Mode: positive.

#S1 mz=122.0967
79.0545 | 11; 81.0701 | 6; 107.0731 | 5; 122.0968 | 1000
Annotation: Ion formula C8H12N+; adduct and structure open. Elutes at 135 s. Collision energy 30.

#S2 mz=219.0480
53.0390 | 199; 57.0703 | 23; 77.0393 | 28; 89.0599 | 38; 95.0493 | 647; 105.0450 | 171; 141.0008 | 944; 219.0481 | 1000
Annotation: Peaks explained: 141.0008 C6H5O2S+, 95.0493 C6H7O+, 53.0390 C4H5+. C12H11O2S+; most likely C12H10O2S as [M+H]+. No structure assigned. Elutes at 137 s. Collision energy 30.
Possible structures for C12H10O2S [M+H]+ (probability): Diphenylsulfone, O=S(=O)(c1ccccc1)c1ccccc1: 0.45; other: 0.55

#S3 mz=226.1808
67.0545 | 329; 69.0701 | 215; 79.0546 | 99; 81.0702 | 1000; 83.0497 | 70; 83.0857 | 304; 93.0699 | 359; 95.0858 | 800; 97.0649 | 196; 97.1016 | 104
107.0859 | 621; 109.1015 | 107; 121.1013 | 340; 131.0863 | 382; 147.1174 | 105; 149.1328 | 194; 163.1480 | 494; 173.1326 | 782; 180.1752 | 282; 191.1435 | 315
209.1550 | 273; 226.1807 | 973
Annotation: Peaks explained: 173.1326 C13H17+, 95.0858 C7H11+, 81.0702 C6H9+. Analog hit: Brassylic acid | O=C(O)CCCCCCCCCCCC(=O)O | [M+H-H2O]+ | delta -0.9840 | +HN -O. (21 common, 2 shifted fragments) Ion formula C13H24NO2+. The formula is firmer than the structure. Elutes at 133 s. Collision energy 30.

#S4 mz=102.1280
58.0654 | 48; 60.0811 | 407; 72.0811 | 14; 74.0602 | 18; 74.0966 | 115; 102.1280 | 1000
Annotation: Fragment formulas: 74.0966 C4H12N+, 60.0811 C3H10N+. Ion formula C6H16N+; adduct and structure open. Elutes at 134 s. Collision energy 30.

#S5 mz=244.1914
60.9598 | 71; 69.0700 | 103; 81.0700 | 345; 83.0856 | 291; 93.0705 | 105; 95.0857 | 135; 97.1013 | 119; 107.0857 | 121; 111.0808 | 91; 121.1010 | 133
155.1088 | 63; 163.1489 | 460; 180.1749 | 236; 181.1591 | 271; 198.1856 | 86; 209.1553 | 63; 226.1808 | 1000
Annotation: Fragments: 226.1808 C13H24NO2+, 181.1591 C12H21O+, 180.1749 C12H22N+, 163.1489 C12H19+, 83.0856 C6H11+, 81.0700 C6H9+. C13H26NO3+; most likely C13H25NO3 as [M+H]+. No structure assigned. Elutes at 135 s. Collision energy 30.
Possible structures for C13H25NO3 [M+H]+ (probability): 12-formamidododecanoic acid, O=CNCCCCCCCCCCCC(=O)O: 0.16; N-Undecanoylglycine, CCCCCCCCCCC(=O)NCC(=O)O: 0.09; 13-amino-13-oxotridecanoic acid, NC(=O)CCCCCCCCCCCC(=O)O (in silico): 0.03; other: 0.72

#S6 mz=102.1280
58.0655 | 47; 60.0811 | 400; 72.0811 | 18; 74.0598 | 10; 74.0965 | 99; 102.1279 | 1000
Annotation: Assigned ions: 74.0965 C4H12N+, 60.0811 C3H10N+, 58.0655 C3H8N+. Ion formula C6H16N+; adduct and structure open. Elutes at 138 s. Collision energy 30.

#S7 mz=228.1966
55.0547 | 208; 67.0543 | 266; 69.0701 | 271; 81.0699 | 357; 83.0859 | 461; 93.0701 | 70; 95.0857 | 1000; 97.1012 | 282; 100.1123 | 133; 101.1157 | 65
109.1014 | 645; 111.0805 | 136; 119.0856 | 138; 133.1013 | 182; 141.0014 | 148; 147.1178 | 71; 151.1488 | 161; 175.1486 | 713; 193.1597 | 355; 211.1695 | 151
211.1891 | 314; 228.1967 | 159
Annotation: Peaks explained: 175.1486 C13H19+, 109.1014 C8H13+, 95.0857 C7H11+, 83.0859 C6H11+. Ion formula C13H26NO2+; adduct and structure open. Elutes at 137 s. Collision energy 30.

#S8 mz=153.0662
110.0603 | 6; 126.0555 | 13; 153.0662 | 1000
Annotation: Fragment formulas: 126.0555 C6H8NO2+, 110.0603 C6H8NO+. C7H9N2O2+; most likely C7H8N2O2 as [M+H]+. No structure assigned. Elutes at 134 s. Collision energy 30.

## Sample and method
Organism: Homo sapiens
MS platform: Thermo Q Exactive Plus Orbitrap
Method: HILIC, positive mode
Time: time point 1
Material: jejunum lumen supernatant
This injection: factor: Time point 1
Data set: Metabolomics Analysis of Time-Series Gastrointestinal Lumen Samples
